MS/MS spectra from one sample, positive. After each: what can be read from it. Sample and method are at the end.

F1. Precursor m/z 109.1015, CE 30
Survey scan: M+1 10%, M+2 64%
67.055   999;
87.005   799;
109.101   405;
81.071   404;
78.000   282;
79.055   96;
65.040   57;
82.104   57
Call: Ion formula C8H13+; adduct and structure open. (p = 1.00). Retention time: 53 s.
Annotated peaks: 65.040: C5H5+; 67.055: C5H7+; 79.055: C6H7+; 81.071: C6H9+; 109.101: precursor

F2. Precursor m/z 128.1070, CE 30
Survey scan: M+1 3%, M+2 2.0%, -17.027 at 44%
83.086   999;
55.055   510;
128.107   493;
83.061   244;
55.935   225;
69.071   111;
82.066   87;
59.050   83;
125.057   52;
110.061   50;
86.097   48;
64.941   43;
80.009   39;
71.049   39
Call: Ion formula C7H14NO+; adduct and structure open. (p = 1.00). Retention time: 53 s.
Annotated peaks: 55.055: C4H7+; 59.050: C3H7O+; 69.071: C5H9+; 82.066: C5H8N+; 83.086: C6H11+; 86.097: C5H12N+; 128.107: precursor

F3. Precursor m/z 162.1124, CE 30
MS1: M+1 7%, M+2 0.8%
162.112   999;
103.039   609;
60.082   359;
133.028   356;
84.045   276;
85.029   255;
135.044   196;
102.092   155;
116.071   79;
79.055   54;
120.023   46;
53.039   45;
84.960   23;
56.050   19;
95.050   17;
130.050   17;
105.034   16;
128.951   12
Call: Ion formula C7H16NO3+; adduct and structure open. (p = 1.00). Retention time: 58 s.
Annotated peaks: 53.039: C4H5+; 60.082: C3H10N+; 79.055: C6H7+; 84.045: C4H6NO+; 85.029: C4H5O2+; 102.092: C5H12NO+; 103.039: C4H7O3+; 116.071: C5H10NO2+; 162.112: precursor

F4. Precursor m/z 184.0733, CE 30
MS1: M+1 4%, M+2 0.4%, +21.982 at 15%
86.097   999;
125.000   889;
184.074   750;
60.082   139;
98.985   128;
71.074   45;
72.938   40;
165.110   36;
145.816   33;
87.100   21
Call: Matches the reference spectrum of Phosphocholine. Formula C5H15NO4P, ion [M]+, structure C[N+](C)(C)CCOP(=O)(O)O. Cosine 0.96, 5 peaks. Retention time: 59 s.
Annotated peaks: 60.082: C3H10N+ protonated trimethylamine; 86.097: C5H12N+; 98.985: H4O4P+; 125.000: C2H6O4P+; 184.074: precursor

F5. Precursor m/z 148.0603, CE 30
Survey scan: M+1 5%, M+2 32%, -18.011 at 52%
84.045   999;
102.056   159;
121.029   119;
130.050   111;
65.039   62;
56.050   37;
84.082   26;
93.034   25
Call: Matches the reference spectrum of glutamic acid. Formula C5H9NO4, ion [M+H]+, structure NC(CCC(=O)O)C(=O)O. Belongs to Carboxylic acids and derivatives. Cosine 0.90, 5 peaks. Retention time: 59 s.
Annotated peaks: 56.050: C3H6N+; 84.045: C4H6NO+; 102.056: C4H8NO2+; 130.050: C5H8NO3+

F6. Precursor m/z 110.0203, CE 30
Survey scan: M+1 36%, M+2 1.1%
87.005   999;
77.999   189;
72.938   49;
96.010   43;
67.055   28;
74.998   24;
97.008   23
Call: Not annotated. Retention time: 61 s.

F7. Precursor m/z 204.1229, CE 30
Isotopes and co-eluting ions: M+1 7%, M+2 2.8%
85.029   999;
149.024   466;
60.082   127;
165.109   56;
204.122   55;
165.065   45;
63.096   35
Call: Ion formula C9H18NO4+; adduct and structure open. (p = 1.00). Retention time: 61 s.
Ranked candidates for C9H18NO4 [M]+: 0.21 Acetylcarnitine, CC(=O)OC(CC(=O)O)C[N+](C)(C)C; 0.79 other
Annotated peaks: 60.082: C3H10N+; 85.029: C4H5O2+; 204.122: precursor

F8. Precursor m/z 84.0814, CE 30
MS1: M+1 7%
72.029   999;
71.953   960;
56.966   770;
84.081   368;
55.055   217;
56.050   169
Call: Unassigned. Retention time: 65 s.

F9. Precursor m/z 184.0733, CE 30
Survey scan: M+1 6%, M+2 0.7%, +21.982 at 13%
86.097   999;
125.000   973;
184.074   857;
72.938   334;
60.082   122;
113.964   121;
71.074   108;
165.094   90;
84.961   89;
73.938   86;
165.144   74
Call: Ion formula C5H15NO4P+; adduct and structure open. Likely class: Organonitrogen compounds. (p = 1.00). Retention time: 67 s.
Annotated peaks: 60.082: C3H10N+; 86.097: C5H12N+; 125.000: C2H6O4P+; 184.074: precursor

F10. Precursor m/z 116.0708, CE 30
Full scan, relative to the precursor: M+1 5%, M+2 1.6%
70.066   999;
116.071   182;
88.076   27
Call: Proline, O=C(O)C1CCCN1; C5H9NO2, [M+H]+. No standard was run. (p = 0.91). Retention time: 72 s.
Ranked candidates for C5H9NO2 [M+H]+: 0.91 Proline, O=C(O)C1CCCN1; 0.09 other
Annotated peaks: 70.066: C4H8N+ pyrrolinium (proline/pyrrolidine immonium); 116.071: precursor

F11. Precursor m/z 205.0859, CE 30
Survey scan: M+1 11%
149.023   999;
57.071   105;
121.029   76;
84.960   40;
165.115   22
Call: Ion formula C12H13O3+; adduct and structure open. (p = 1.00). Retention time: 74 s.
Ranked candidates for C12H14O4 [M+H-H2O]+: 0.27 Diethyl phthalate, CCOC(=O)c1ccccc1C(=O)OCC; 0.06 Monobutyl phthalate, CCCCOC(=O)c1ccccc1C(=O)O; 0.67 other
Annotated peaks: 57.071: C4H9+; 121.029: C7H5O2+; 149.023: C8H5O3+

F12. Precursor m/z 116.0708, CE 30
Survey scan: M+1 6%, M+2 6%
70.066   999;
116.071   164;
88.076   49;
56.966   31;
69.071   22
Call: Ion formula C5H10NO2+; adduct and structure open. Likely class: Carboxylic acids and derivatives. (p = 1.00). Retention time: 80 s.
Ranked candidates for C5H9NO2 [M+H]+: 0.27 Proline, O=C(O)C1CCCN1; 0.73 other
Annotated peaks: 70.066: C4H8N+; 88.076: C4H10NO+; 116.071: precursor

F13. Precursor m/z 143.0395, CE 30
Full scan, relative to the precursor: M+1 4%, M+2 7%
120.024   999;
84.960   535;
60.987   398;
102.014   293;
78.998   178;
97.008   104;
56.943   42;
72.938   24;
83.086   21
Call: No confident match or formula. Retention time: 82 s.

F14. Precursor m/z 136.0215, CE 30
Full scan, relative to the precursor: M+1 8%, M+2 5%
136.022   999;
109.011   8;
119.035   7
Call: Ion formula C7H6NS+; adduct and structure open. (p = 0.94). Retention time: 87 s.
Annotated peaks: 109.011: C6H5S+; 136.022: precursor

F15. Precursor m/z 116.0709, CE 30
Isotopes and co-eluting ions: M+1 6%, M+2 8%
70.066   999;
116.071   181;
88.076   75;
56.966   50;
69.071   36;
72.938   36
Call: Proline, O=C(O)C1CCCN1; C5H9NO2, [M+H]+. No standard was run. Likely class: Carboxylic acids and derivatives. (p = 0.90). Retention time: 88 s.
Ranked candidates for C5H9NO2 [M+H]+: 0.90 Proline, O=C(O)C1CCCN1; 0.10 other
Annotated peaks: 70.066: C4H8N+ pyrrolinium (proline/pyrrolidine immonium); 88.076: C4H10NO+; 116.071: precursor

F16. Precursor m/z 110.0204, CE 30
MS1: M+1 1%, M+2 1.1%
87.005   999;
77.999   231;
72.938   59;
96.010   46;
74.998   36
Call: No annotation. Retention time: 108 s.

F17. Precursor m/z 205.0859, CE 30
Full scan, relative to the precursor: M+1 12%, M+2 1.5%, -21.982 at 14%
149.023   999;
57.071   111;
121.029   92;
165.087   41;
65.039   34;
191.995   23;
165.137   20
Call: Ion formula C12H13O3+; adduct and structure open. Likely class: Benzene and substituted derivatives. (p = 1.00). Retention time: 110 s.
Annotated peaks: 57.071: C4H9+; 121.029: C7H5O2+; 149.023: C8H5O3+

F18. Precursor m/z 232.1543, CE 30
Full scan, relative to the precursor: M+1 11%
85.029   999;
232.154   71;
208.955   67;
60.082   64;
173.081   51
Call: Level 3: CAR 4:0 | C11H21NO4 | [M+H]+. Retention time: 116 s.
Annotated peaks: 60.082: C3H10N+; 85.029: C4H5O2+; 173.081: C8H13O4+; 232.154: precursor

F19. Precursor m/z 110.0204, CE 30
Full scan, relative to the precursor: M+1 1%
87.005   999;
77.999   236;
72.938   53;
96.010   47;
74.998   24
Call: No confident match or formula. Retention time: 116 s.

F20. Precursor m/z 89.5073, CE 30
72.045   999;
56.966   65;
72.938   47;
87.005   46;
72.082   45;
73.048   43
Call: Not annotated. Retention time: 134 s.

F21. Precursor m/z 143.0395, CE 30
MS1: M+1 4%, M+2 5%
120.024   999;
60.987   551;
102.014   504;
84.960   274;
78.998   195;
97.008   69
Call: No confident match or formula. Retention time: 135 s.

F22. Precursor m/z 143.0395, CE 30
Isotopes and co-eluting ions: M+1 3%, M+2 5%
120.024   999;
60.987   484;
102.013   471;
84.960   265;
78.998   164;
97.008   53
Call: Unknown. Retention time: 141 s.

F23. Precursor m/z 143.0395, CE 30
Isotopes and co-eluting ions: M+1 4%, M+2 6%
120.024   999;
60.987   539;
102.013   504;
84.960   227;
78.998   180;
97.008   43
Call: No annotation. Retention time: 148 s.

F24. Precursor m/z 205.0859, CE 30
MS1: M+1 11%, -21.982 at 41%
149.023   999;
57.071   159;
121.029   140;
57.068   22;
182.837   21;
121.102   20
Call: Ion formula C12H13O3+; adduct and structure open. (p = 1.00). Retention time: 151 s.
Annotated peaks: 57.071: C4H9+; 121.029: C7H5O2+; 149.023: C8H5O3+

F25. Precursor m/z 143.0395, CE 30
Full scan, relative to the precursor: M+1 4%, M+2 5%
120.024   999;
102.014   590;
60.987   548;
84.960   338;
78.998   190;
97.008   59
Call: No confident match or formula. Retention time: 154 s.

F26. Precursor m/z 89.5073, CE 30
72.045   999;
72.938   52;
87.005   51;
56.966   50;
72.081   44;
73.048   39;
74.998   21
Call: Unassigned. Retention time: 165 s.

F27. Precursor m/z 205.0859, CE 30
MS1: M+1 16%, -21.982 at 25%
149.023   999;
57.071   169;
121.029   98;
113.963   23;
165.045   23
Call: Ion formula C12H13O3+; adduct and structure open. (p = 1.00). Retention time: 166 s.
Annotated peaks: 57.071: C4H9+; 121.029: C7H5O2+; 149.023: C8H5O3+

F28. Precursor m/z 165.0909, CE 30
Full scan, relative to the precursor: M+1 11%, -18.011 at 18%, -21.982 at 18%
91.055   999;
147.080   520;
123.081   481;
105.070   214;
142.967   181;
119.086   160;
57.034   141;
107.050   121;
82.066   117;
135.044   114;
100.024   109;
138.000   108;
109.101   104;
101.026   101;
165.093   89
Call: Ion C10H13O2+, likely [M+H]+ of C10H12O2; structure open. (p = 0.97). Retention time: 177 s.
Ranked candidates for C10H12O2 [M+H]+: 0.29 p-Methoxy coumaryl alcohol, COc1ccc(C=CCO)cc1; 0.08 Eugenol, C=CCc1ccc(O)c(OC)c1; 0.63 other
Annotated peaks: 57.034: C3H5O+; 91.055: C7H7+; 105.070: C8H9+; 107.050: C7H7O+; 109.101: C8H13+; 119.086: C9H11+; 123.081: C8H11O+; 135.044: C8H7O2+; 147.080: C10H11O+; 165.093: precursor

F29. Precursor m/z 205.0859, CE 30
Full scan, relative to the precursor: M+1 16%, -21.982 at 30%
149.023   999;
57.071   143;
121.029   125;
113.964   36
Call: Ion formula C12H13O3+; adduct and structure open. (p = 1.00). Retention time: 190 s.
Ranked candidates for C12H14O4 [M+H-H2O]+: 0.27 Monobutyl phthalate, CCCCOC(=O)c1ccccc1C(=O)O; 0.07 Diethyl phthalate, CCOC(=O)c1ccccc1C(=O)OCC; 0.66 other
Annotated peaks: 57.071: C4H9+; 121.029: C7H5O2+; 149.023: C8H5O3+

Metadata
Organism: Homo sapiens
Instrument: Thermo Q Exactive Orbitrap
Strain: T24 bladder cancer cell line
Treatment: normoxia (control)
Material: cultured cells
Method: positive mode, reversed phase
Time: 24 h
Sample: sample source: T24 cells
Dataset: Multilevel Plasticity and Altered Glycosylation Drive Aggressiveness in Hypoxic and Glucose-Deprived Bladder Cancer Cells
